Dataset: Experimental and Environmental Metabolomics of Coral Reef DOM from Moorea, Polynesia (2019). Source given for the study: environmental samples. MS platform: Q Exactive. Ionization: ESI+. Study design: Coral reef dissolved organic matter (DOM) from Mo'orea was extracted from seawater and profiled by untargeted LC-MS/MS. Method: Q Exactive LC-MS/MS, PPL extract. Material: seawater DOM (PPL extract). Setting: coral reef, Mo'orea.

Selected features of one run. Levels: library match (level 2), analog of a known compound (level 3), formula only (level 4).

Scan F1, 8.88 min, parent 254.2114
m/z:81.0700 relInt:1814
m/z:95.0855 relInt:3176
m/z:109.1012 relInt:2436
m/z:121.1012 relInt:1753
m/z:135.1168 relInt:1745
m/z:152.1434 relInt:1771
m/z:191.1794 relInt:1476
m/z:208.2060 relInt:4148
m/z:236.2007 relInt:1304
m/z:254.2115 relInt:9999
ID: Ion formula C15H28NO2+; adduct and structure open. Estimated probability 0.99.
Annotated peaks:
  m/z 81.0700 C6H9+ (C9H19NO2 lost)
  m/z 95.0855 C7H11+ (C8H17NO2 lost)
  m/z 109.1012 C8H13+ (C7H15NO2 lost)
  m/z 121.1012 C9H13+ (C6H15NO2 lost)
  m/z 135.1168 C10H15+ (C5H13NO2 lost)
  m/z 152.1434 C10H18N+ (C5H10O2 lost)
  m/z 191.1794 C14H23+ (CH5NO2 lost)
  m/z 208.2060 C14H26N+ (CH2O2 lost)
  m/z 236.2007 C15H26NO+ (H2O lost)
  m/z 254.2115 C15H28NO2+ precursor

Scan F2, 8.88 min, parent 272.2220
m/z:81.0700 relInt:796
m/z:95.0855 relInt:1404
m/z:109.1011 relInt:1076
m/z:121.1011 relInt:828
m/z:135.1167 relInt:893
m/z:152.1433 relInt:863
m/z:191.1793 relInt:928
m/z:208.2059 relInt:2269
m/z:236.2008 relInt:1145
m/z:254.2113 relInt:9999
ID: Likely formula C15H29NO3 ([M+H]+, ion C15H30NO3+). Estimated probability 0.98.
Annotated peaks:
  m/z 81.0700 C6H9+ (C9H21NO3 lost)
  m/z 95.0855 C7H11+ (C8H19NO3 lost)
  m/z 109.1011 C8H13+ (C7H17NO3 lost)
  m/z 121.1011 C9H13+ (C6H17NO3 lost)
  m/z 135.1167 C10H15+ (C5H15NO3 lost)
  m/z 152.1433 C10H18N+ (C5H12O3 lost)
  m/z 191.1793 C14H23+ (CH7NO3 lost)
  m/z 208.2059 C14H26N+ (CH2O2 + H2O lost)
  m/z 236.2008 C15H26NO+ (2 H2O lost)
  m/z 254.2113 C15H28NO2+ (H2O lost)
Structure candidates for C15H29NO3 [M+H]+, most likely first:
  15-amino-15-oxopentadecanoic acid, NC(=O)CCCCCCCCCCCCCC(=O)O (in silico), p=16%
  other, p=84%

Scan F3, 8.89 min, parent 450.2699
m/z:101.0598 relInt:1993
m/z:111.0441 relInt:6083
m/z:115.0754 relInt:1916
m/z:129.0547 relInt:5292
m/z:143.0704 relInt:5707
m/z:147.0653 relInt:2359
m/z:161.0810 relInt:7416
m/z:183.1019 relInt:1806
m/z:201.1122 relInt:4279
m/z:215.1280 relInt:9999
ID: Likely formula C21H36O9 ([M+NH4]+, ion C21H40NO9+). Estimated probability 0.96.
Annotated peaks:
  m/z 101.0598 C5H9O2+
  m/z 111.0441 C6H7O2+
  m/z 115.0754 C6H11O2+
  m/z 129.0547 C6H9O3+
  m/z 143.0704 C7H11O3+
  m/z 147.0653 C6H11O4+
  m/z 161.0810 C7H13O4+
  m/z 183.1019 C10H15O3+
  m/z 201.1122 C10H17O4+
  m/z 215.1280 C11H19O4+

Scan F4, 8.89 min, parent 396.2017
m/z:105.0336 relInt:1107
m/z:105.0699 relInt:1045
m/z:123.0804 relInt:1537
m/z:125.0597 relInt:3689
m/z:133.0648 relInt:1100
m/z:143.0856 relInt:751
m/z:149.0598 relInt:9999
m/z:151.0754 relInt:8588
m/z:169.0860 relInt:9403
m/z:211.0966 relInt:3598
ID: Likely formula C20H26O7 ([M+NH4]+, ion C20H30NO7+). Estimated probability 0.99.
Annotated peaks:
  m/z 105.0336 C7H5O+
  m/z 105.0699 C8H9+
  m/z 123.0804 C8H11O+
  m/z 125.0597 C7H9O2+
  m/z 133.0648 C9H9O+
  m/z 143.0856 C11H11+
  m/z 149.0598 C9H9O2+
  m/z 151.0754 C9H11O2+
  m/z 169.0860 C9H13O3+
  m/z 211.0966 C11H15O4+ (C9H15NO3 lost)

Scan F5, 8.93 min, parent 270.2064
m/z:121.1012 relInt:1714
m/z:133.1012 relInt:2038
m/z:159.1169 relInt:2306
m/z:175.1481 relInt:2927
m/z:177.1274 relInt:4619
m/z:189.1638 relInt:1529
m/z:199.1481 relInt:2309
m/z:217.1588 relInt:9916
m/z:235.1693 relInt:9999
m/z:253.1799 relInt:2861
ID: Likely formula C15H24O3 ([M+NH4]+, ion C15H28NO3+). Estimated probability 1.00.
Annotated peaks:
  m/z 121.1012 C9H13+ (C6H15NO3 lost)
  m/z 133.1012 C10H13+ (C5H15NO3 lost)
  m/z 159.1169 C12H15+ (C3H13NO3 lost)
  m/z 175.1481 C13H19+ (C2H9NO3 lost)
  m/z 177.1274 C12H17O+ (C3H11NO2 lost)
  m/z 189.1638 C14H21+ (CH7NO3 lost)
  m/z 199.1481 C15H19+ (H9NO3 lost)
  m/z 217.1588 C15H21O+ (2 H2O + NH3 lost)
  m/z 235.1693 C15H23O2+ (H2O + NH3 lost)
  m/z 253.1799 C15H25O3+ (NH3 lost)

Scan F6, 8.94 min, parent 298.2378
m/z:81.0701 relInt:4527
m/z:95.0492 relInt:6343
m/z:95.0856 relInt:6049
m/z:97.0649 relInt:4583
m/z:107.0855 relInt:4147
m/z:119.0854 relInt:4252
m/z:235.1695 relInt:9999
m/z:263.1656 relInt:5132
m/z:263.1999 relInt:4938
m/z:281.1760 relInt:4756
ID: Ion formula C17H32NO3+; adduct and structure open. Estimated probability 1.00.
Annotated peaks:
  m/z 81.0701 C6H9+
  m/z 95.0492 C6H7O+
  m/z 95.0856 C7H11+
  m/z 97.0649 C6H9O+
  m/z 107.0855 C8H11+ (C9H21NO3 lost)
  m/z 119.0854 C9H11+ (C8H21NO3 lost)
  m/z 235.1695 C15H23O2+ (C2H9NO lost)
  m/z 263.1999 C17H27O2+ (H2O + NH3 lost)

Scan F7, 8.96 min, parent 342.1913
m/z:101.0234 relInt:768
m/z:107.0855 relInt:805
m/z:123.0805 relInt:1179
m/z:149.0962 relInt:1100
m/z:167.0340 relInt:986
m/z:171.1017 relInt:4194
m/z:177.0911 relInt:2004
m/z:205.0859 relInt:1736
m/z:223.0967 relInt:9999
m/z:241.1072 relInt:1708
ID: Likely formula C17H24O6 ([M+NH4]+, ion C17H28NO6+). Estimated probability 0.90.
Annotated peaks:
  m/z 101.0234 C4H5O3+
  m/z 107.0855 C8H11+
  m/z 123.0805 C8H11O+
  m/z 149.0962 C10H13O+ (C7H15NO5 lost)
  m/z 167.0340 C8H7O4+ (C9H21NO2 lost)
  m/z 171.1017 C9H15O3+ (C8H13NO3 lost)
  m/z 177.0911 C11H13O2+ (C6H15NO4 lost)
  m/z 223.0967 C12H15O4+ (C5H13NO2 lost)
  m/z 241.1072 C12H17O5+ (C5H11NO lost)

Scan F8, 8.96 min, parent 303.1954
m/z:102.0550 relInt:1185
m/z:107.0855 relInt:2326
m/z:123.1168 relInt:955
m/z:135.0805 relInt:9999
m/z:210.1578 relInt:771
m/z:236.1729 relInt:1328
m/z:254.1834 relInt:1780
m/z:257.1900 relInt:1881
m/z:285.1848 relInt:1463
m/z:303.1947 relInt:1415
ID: Ion formula C19H27O3+; adduct and structure open. Estimated probability 1.00.
Annotated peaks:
  m/z 107.0855 C8H11+ (C11H16O3 lost)
  m/z 123.1168 C9H15+ (C10H12O3 lost)
  m/z 135.0805 C9H11O+ (C10H16O2 lost)
  m/z 257.1900 C18H25O+ (CH2O2 lost)
  m/z 285.1848 C19H25O2+ (H2O lost)
  m/z 303.1947 C19H27O3+ precursor

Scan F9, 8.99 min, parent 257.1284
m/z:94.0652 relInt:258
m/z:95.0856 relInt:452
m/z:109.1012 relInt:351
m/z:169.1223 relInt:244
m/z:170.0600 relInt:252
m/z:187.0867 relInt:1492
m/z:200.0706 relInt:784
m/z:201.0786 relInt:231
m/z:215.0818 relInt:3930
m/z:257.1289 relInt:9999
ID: Level 3: C15H16N2O2 | [M+H]+ | IPPD-Q or isomer | CC(C)NC1=CC(=O)C(Nc2ccccc2)=CC1=O.
Annotated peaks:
  m/z 94.0652 C6H8N+ (C9H9NO2 lost)
  m/z 170.0600 C11H8NO+ (C4H9NO lost)
  m/z 187.0867 C11H11N2O+ (C4H6O lost)
  m/z 200.0706 C12H10NO2+ (C3H7N lost)
  m/z 215.0818 C12H11N2O2+ (C3H6 lost)
  m/z 257.1289 C15H17N2O2+ precursor

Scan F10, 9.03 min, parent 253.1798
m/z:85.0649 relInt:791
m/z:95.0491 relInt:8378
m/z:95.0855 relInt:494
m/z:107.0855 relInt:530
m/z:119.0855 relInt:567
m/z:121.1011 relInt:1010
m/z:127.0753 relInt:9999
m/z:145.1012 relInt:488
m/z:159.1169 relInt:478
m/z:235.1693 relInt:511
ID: Likely formula C15H24O3 ([M+H]+, ion C15H25O3+). Estimated probability 0.90.
Annotated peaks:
  m/z 85.0649 C5H9O+ (C10H16O2 lost)
  m/z 95.0491 C6H7O+ (C9H18O2 lost)
  m/z 95.0855 C7H11+ (C8H14O3 lost)
  m/z 107.0855 C8H11+ (C7H14O3 lost)
  m/z 119.0855 C9H11+ (C6H14O3 lost)
  m/z 121.1011 C9H13+ (C6H12O3 lost)
  m/z 127.0753 C7H11O2+ (C8H14O lost)
  m/z 159.1169 C12H15+ (C3H10O3 lost)
  m/z 235.1693 C15H23O2+ (H2O lost)

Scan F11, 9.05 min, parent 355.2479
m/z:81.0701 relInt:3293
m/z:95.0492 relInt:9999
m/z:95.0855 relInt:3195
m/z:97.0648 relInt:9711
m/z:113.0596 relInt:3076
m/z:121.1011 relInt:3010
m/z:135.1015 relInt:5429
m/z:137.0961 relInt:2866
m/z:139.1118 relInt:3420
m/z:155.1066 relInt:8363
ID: Likely formula C20H34O5 ([M+H]+, ion C20H35O5+). Estimated probability 0.78.
Annotated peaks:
  m/z 81.0701 C6H9+
  m/z 95.0492 C6H7O+
  m/z 95.0855 C7H11+
  m/z 97.0648 C6H9O+
  m/z 113.0596 C6H9O2+
  m/z 121.1011 C9H13+
  m/z 135.1015 C6H15O3+
  m/z 137.0961 C9H13O+
  m/z 139.1118 C9H15O+
  m/z 155.1066 C9H15O2+

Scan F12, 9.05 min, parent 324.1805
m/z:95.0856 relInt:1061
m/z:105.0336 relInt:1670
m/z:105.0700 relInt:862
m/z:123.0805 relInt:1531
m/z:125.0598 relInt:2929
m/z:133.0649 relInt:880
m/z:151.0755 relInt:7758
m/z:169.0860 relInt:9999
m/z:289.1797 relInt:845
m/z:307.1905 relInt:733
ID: Likely formula C17H22O5 ([M+NH4]+, ion C17H26NO5+). Estimated probability 0.91.
Annotated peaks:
  m/z 95.0856 C7H11+
  m/z 105.0336 C7H5O+
  m/z 105.0700 C8H9+
  m/z 123.0805 C8H11O+
  m/z 125.0598 C7H9O2+ (C10H17NO3 lost)
  m/z 133.0649 C9H9O+ (C8H17NO4 lost)
  m/z 151.0755 C9H11O2+ (C8H15NO3 lost)
  m/z 169.0860 C9H13O3+ (C8H13NO2 lost)

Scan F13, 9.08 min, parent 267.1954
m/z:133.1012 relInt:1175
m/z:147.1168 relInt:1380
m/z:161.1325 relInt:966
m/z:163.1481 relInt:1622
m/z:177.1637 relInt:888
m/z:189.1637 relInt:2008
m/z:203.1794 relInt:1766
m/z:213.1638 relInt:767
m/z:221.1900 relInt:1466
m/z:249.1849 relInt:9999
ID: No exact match. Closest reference: 12,15-dihydroxy-7-methyl-8-oxabicyclo[11.3.0]hexadeca-2,10-dien-9-one, CC1CCCC=CC2CC(O)CC2C(O)C=CC(=O)O1 ([M+H-H2O]+ 263.1642), shifted by +4.0313 (+H4). 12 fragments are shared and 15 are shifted. Ion formula C16H27O3+. Likely change: four more hydrogens. The formula is firmer than the structure.
Annotated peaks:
  m/z 133.1012 C10H13+ (C6H14O3 lost)
  m/z 147.1168 C11H15+ (C5H12O3 lost)
  m/z 161.1325 C12H17+ (C4H10O3 lost)
  m/z 163.1481 C12H19+ (C4H8O3 lost)
  m/z 177.1637 C13H21+ (C3H6O3 lost)
  m/z 189.1637 C14H21+ (C2H6O3 lost)
  m/z 203.1794 C15H23+ (CH2O2 + H2O lost)
  m/z 213.1638 C16H21+ (3 H2O lost)
  m/z 221.1900 C15H25O+ (CH2O2 lost)
  m/z 249.1849 C16H25O2+ (H2O lost)

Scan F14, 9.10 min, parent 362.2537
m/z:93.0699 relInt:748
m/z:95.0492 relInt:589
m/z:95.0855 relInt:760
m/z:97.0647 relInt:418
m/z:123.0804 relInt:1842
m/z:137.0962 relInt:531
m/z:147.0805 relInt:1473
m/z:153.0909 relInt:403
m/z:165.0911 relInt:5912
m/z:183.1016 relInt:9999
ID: Likely formula C18H32O6 ([M+NH4]+, ion C18H36NO6+). Estimated probability 0.98.
Annotated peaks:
  m/z 93.0699 C7H9+
  m/z 95.0492 C6H7O+
  m/z 95.0855 C7H11+
  m/z 97.0647 C6H9O+
  m/z 123.0804 C8H11O+
  m/z 137.0962 C9H13O+
  m/z 147.0805 C10H11O+
  m/z 153.0909 C9H13O2+
  m/z 165.0911 C10H13O2+ (C8H23NO4 lost)
  m/z 183.1016 C10H15O3+ (C8H21NO3 lost)

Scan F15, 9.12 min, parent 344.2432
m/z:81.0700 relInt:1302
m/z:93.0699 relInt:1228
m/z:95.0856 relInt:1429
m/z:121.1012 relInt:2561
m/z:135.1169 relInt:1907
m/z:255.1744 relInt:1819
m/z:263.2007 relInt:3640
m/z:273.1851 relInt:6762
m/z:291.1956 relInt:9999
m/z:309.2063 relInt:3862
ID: Likely formula C18H30O5 ([M+NH4]+, ion C18H34NO5+). Estimated probability 0.98.
Annotated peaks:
  m/z 81.0700 C6H9+
  m/z 93.0699 C7H9+
  m/z 95.0856 C7H11+
  m/z 121.1012 C9H13+
  m/z 135.1169 C10H15+
  m/z 255.1744 C18H23O+ (H11NO4 lost)
  m/z 263.2007 C17H27O2+ (CH7NO3 lost)
  m/z 273.1851 C18H25O2+ (H9NO3 lost)
  m/z 291.1956 C18H27O3+ (2 H2O + NH3 lost)
  m/z 309.2063 C18H29O4+ (H2O + NH3 lost)

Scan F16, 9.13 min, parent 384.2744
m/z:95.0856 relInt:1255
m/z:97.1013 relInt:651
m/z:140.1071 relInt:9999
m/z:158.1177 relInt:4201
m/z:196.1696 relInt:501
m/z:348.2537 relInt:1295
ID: Likely formula C21H37NO5 ([M+H]+, ion C21H38NO5+). Estimated probability 0.98.
Annotated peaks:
  m/z 95.0856 C7H11+
  m/z 97.1013 C7H13+
  m/z 140.1071 C8H14NO+
  m/z 158.1177 C8H16NO2+
  m/z 196.1696 C12H22NO+ (C9H16O4 lost)
  m/z 348.2537 C21H34NO3+ (2 H2O lost)
Structure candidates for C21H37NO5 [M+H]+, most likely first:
  O=C(O)CCCCCCCCCCCC(=O)NCC1CCC(C(=O)O)CC1 (in silico), p=12%
  other, p=88%

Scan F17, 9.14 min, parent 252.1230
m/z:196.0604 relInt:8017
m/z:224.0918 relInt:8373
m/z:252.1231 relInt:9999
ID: Ion formula C13H18NO4+; adduct and structure open. Class: Pyridines and derivatives. Estimated probability 1.00.
Annotated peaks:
  m/z 196.0604 C9H10NO4+ (C4H8 lost)
  m/z 224.0918 C11H14NO4+ (C2H4 lost)
  m/z 252.1231 C13H18NO4+ precursor

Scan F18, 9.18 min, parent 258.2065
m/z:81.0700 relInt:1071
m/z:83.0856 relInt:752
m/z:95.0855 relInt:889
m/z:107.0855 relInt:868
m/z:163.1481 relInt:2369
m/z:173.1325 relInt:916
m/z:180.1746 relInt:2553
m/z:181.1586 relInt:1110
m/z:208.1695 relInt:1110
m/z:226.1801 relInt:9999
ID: Ion formula C14H28NO3+; adduct and structure open. Class: Fatty Acyls. Estimated probability 1.00.
Annotated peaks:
  m/z 81.0700 C6H9+ (C8H19NO3 lost)
  m/z 83.0856 C6H11+ (C8H17NO3 lost)
  m/z 95.0855 C7H11+ (C7H17NO3 lost)
  m/z 107.0855 C8H11+ (C6H17NO3 lost)
  m/z 163.1481 C12H19+ (C2H9NO3 lost)
  m/z 173.1325 C13H17+ (CH11NO3 lost)
  m/z 180.1746 C12H22N+ (C2H6O3 lost)
  m/z 181.1586 C12H21O+ (C2H7NO2 lost)
  m/z 208.1695 C13H22NO+ (CH6O2 lost)
  m/z 226.1801 C13H24NO2+ (CH4O lost)

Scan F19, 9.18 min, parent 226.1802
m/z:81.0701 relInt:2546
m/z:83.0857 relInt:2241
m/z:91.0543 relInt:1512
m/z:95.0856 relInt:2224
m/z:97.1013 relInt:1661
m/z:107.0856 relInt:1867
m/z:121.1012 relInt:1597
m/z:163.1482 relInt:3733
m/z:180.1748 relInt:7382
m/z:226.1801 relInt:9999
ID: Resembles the [M+H-H2O]+ spectrum of Brassylic acid (O=C(O)CCCCCCCCCCCC(=O)O, m/z 227.1642); the precursor differs by +HN -O. 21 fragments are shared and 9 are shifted. Ion formula C13H24NO2+. Suggests O replaced by NH (such as acid to amide). The formula is firmer than the structure. Possibly an in-source product of F18.
Annotated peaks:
  m/z 81.0701 C6H9+ (C7H15NO2 lost)
  m/z 83.0857 C6H11+ (C7H13NO2 lost)
  m/z 91.0543 C7H7+ (C6H17NO2 lost)
  m/z 95.0856 C7H11+ (C6H13NO2 lost)
  m/z 97.1013 C7H13+ (C6H11NO2 lost)
  m/z 107.0856 C8H11+ (C5H13NO2 lost)
  m/z 121.1012 C9H13+ (C4H11NO2 lost)
  m/z 163.1482 C12H19+ (CH5NO2 lost)
  m/z 180.1748 C12H22N+ (CH2O2 lost)
  m/z 226.1801 C13H24NO2+ precursor

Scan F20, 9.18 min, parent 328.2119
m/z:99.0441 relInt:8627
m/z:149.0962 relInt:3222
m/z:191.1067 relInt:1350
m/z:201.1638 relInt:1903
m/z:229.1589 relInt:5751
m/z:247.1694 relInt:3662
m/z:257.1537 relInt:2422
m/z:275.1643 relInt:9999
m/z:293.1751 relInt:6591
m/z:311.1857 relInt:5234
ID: Likely formula C17H26O5 ([M+NH4]+, ion C17H30NO5+). Estimated probability 0.98.
Annotated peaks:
  m/z 99.0441 C5H7O2+
  m/z 149.0962 C10H13O+ (C7H17NO4 lost)
  m/z 201.1638 C15H21+ (C2H9NO5 lost)
  m/z 229.1589 C16H21O+ (CH9NO4 lost)
  m/z 247.1694 C16H23O2+ (CH7NO3 lost)
  m/z 257.1537 C17H21O2+ (H9NO3 lost)
  m/z 275.1643 C17H23O3+ (2 H2O + NH3 lost)
  m/z 293.1751 C17H25O4+ (H2O + NH3 lost)
  m/z 311.1857 C17H27O5+ (NH3 lost)
